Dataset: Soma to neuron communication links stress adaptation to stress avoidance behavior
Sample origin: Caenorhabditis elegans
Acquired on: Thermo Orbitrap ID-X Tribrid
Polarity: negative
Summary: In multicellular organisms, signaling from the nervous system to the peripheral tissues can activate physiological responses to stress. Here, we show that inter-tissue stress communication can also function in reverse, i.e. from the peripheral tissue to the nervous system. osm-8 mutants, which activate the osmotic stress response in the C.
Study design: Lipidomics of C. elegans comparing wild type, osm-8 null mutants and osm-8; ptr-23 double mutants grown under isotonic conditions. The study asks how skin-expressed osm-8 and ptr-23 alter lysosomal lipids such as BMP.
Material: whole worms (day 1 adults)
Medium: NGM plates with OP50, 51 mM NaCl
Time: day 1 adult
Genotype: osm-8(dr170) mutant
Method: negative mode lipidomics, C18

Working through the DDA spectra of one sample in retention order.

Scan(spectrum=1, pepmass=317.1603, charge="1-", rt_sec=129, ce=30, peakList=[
    (57.035, 121, "C3H5O-"),
    (59.014, 999, "C2H3O2-"),
    (87.009, 155, "C3H3O3-"),
    (99.045, 304, "C5H7O2-"),
    (197.097, 97, "C14H13O-"),
    (234.973, 68),
    (235.974, 99),
    (317.158, 367, "C15H25O7- precursor")
])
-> The ion is C15H25O7-.

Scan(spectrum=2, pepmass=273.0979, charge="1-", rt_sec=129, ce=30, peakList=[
    (59.014, 905, "C2H3O2-"),
    (87.009, 353, "C3H3O3-"),
    (147.078, 163),
    (148.959, 170),
    (213.077, 999, "C10H13O5- (C2H4O2 lost)"),
    (273.098, 494, "C12H17O7- precursor")
])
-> The ion is C12H17O7-.

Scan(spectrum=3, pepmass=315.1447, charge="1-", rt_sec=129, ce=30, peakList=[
    (59.014, 999, "C2H3O2-"),
    (87.009, 111, "C3H3O3-"),
    (97.066, 133, "C6H9O-"),
    (143.902, 106),
    (150.092, 127),
    (315.145, 194, "C15H23O7- precursor")
])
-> Ion formula probably C15H23O7-.

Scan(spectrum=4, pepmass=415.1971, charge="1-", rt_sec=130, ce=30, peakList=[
    (59.014, 999, "C2H3O2-"),
    (87.009, 151, "C3H3O3-"),
    (113.061, 159, "C6H9O2-"),
    (215.751, 135)
])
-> The ion is C20H31O9-.

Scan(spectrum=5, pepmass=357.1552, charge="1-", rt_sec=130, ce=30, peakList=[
    (59.014, 999, "C2H3O2-"),
    (68.880, 214),
    (87.009, 357, "C3H3O3-"),
    (143.071, 297, "C7H11O3-"),
    (169.087, 207, "C9H13O3-"),
    (225.891, 182),
    (313.216, 212),
    (323.719, 199)
])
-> The ion is C17H25O8-.

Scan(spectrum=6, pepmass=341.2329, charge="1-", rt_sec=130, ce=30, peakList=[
    (59.014, 683, "C2H3O2-"),
    (87.009, 397, "C3H3O3-"),
    (146.033, 241),
    (324.960, 294),
    (341.232, 999, "C19H33O5- precursor")
])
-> The ion is C19H33O5-.

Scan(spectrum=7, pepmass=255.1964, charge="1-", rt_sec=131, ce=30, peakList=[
    (87.009, 83, "C3H3O3-"),
    (87.045, 52, "C4H7O2-"),
    (170.989, 39),
    (255.198, 999, "C15H27O3- precursor")
])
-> The ion is C15H27O3-.

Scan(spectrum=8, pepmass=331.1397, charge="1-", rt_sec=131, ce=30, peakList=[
    (59.014, 999, "C2H3O2-"),
    (61.988, 191),
    (87.008, 118, "C3H3O3-"),
    (96.895, 64),
    (271.121, 184)
])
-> The ion is C15H23O8-.

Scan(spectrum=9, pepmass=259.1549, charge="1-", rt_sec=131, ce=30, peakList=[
    (57.034, 103, "C3H5O-"),
    (59.014, 457, "C2H3O2-"),
    (62.890, 112),
    (73.029, 138, "C3H5O2-"),
    (75.044, 91),
    (87.009, 999, "C3H3O3-"),
    (99.045, 166, "C5H7O2-"),
    (111.082, 152, "C7H11O-"),
    (259.157, 399, "C13H23O5- precursor")
])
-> The ion is C13H23O5-.

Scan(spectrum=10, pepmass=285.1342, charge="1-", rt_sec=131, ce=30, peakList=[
    (59.014, 999, "C2H3O2-"),
    (87.009, 758, "C3H3O3-"),
    (217.965, 333),
    (267.195, 491),
    (285.137, 358, "C14H21O6- precursor")
])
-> The ion is C14H21O6-.

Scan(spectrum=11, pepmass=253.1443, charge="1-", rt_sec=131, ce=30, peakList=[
    (71.012, 122),
    (91.043, 117),
    (116.994, 138),
    (171.104, 139),
    (193.105, 125),
    (209.155, 999, "C13H21O2- (CO2 lost)"),
    (233.980, 130)
])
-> Ion C14H21O4-, likely [M-H]- of C14H22O4; structure open.
Ranked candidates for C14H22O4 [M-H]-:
- C=C1C(=O)OC(CCCCCCCC)C1C(=O)O (0.45)
- 4-methyl-2-octyl-5-oxo-2H-furan-3-carboxylic acid, CCCCCCCCC1OC(=O)C(C)=C1C(=O)O (0.04)
- not listed (0.51)

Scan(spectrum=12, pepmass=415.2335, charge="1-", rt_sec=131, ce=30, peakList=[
    (59.014, 999, "C2H3O2-"),
    (82.036, 157),
    (87.009, 273, "C3H3O3-"),
    (133.924, 138)
])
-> The ion is C21H35O8-.

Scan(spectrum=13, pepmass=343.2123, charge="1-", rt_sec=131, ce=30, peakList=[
    (59.014, 999, "C2H3O2-"),
    (99.046, 295, "C5H7O2-"),
    (113.061, 265, "C6H9O2-")
])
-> The ion is C18H31O6-.

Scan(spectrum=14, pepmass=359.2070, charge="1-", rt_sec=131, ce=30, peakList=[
    (59.014, 999, "C2H3O2-"),
    (87.008, 208, "C3H3O3-"),
    (87.045, 155, "C4H7O2-"),
    (128.927, 130)
])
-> The ion is C18H31O7-.

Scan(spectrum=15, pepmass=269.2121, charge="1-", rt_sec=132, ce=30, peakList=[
    (72.993, 77, "C2HO3-"),
    (225.222, 51, "C15H29O- (CO2 lost)"),
    (247.725, 32),
    (269.213, 999, "C16H29O3- precursor")
])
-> The ion is C16H29O3-.

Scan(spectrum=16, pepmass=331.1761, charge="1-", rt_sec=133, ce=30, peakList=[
    (59.014, 999, "C2H3O2-"),
    (61.988, 138),
    (74.971, 73),
    (87.009, 136, "C3H3O3-"),
    (113.061, 67, "C6H9O2-"),
    (115.980, 66),
    (143.071, 83, "C7H11O3-"),
    (186.086, 69),
    (271.120, 173)
])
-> The ion is C16H27O7-.

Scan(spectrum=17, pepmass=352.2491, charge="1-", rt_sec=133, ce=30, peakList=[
    (59.014, 999, "C2H3O2-"),
    (61.988, 270),
    (101.943, 110),
    (256.980, 125)
])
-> The ion is C20H34NO4-.

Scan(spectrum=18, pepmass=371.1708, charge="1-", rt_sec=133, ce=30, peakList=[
    (59.014, 999, "C2H3O2-"),
    (87.009, 289, "C3H3O3-"),
    (109.059, 248),
    (337.271, 258)
])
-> The ion is C18H27O8-.

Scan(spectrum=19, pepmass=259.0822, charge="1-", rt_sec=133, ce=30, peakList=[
    (57.035, 192, "C3H5O-"),
    (59.014, 819, "C2H3O2-"),
    (82.964, 132),
    (87.009, 999, "C3H3O3-"),
    (97.067, 151, "C6H9O-"),
    (99.045, 252, "C5H7O2-"),
    (259.084, 378, "C11H15O7- precursor")
])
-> The ion is C11H15O7-.

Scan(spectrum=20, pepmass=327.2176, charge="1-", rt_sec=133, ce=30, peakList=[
    (59.014, 999, "C2H3O2-"),
    (87.009, 271, "C3H3O3-"),
    (267.200, 183),
    (327.215, 348, "C18H31O5- precursor")
])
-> The ion is C18H31O5-.

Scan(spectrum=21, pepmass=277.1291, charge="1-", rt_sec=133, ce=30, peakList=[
    (55.904, 349),
    (59.014, 999, "C2H3O2-"),
    (73.029, 363, "C3H5O2-"),
    (186.087, 318),
    (188.792, 389)
])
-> The ion is C12H21O7-.

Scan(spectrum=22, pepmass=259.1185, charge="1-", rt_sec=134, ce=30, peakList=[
    (57.034, 166, "C3H5O-"),
    (59.014, 495, "C2H3O2-"),
    (87.009, 912, "C3H3O3-"),
    (99.045, 225, "C5H7O2-"),
    (127.040, 177, "C6H7O3-"),
    (259.120, 999, "C12H19O6- precursor")
])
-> The ion is C12H19O6-.

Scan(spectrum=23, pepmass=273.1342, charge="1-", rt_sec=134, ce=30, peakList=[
    (59.014, 947, "C2H3O2-"),
    (64.913, 170),
    (87.009, 418, "C3H3O3-"),
    (169.087, 201, "C9H13O3-"),
    (213.077, 999, "C10H13O5- (C3H8O lost)"),
    (270.201, 177),
    (273.135, 963, "C13H21O6- precursor")
])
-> The ion is C13H21O6-.

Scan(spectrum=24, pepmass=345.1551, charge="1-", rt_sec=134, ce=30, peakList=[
    (57.035, 245, "C3H5O-"),
    (59.014, 999, "C2H3O2-"),
    (87.009, 340, "C3H3O3-"),
    (89.950, 173),
    (97.066, 266, "C6H9O-"),
    (113.061, 228, "C6H9O2-"),
    (182.160, 189),
    (237.141, 182),
    (280.121, 200),
    (345.157, 314, "C16H25O8- precursor")
])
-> The ion is C16H25O8-.

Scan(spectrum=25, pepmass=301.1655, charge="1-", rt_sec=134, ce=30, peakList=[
    (57.034, 276, "C3H5O-"),
    (59.014, 999, "C2H3O2-"),
    (87.045, 161, "C4H7O2-"),
    (179.939, 150),
    (301.163, 404, "C15H25O6- precursor")
])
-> The ion is C15H25O6-.

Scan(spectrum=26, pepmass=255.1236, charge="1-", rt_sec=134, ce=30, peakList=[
    (87.009, 546, "C3H3O3-"),
    (151.077, 335, "C9H11O2-"),
    (167.072, 389, "C9H11O3- (C4H8O2 lost)"),
    (173.046, 473, "C7H9O5- (C6H10 lost)"),
    (255.124, 999, "C13H19O5- precursor")
])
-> The ion is C13H19O5-.

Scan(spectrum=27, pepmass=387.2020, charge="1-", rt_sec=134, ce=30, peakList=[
    (59.014, 999, "C2H3O2-"),
    (87.009, 316, "C3H3O3-"),
    (99.045, 226, "C5H7O2-"),
    (141.017, 223),
    (144.163, 180),
    (233.233, 187),
    (277.038, 178),
    (387.205, 311, "C19H31O8- precursor")
])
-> The ion is C19H31O8-.

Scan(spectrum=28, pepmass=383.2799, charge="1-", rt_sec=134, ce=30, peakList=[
    (59.014, 999, "C2H3O2-"),
    (113.940, 293),
    (138.047, 360, "C11H6-•"),
    (293.074, 360),
    (383.280, 740, "C22H39O5- precursor")
])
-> The ion is C22H39O5-.

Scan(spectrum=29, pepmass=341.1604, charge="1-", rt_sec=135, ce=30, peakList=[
    (59.014, 999, "C2H3O2-"),
    (113.060, 974, "C6H9O2-"),
    (308.797, 702)
])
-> The ion is C17H25O7-.
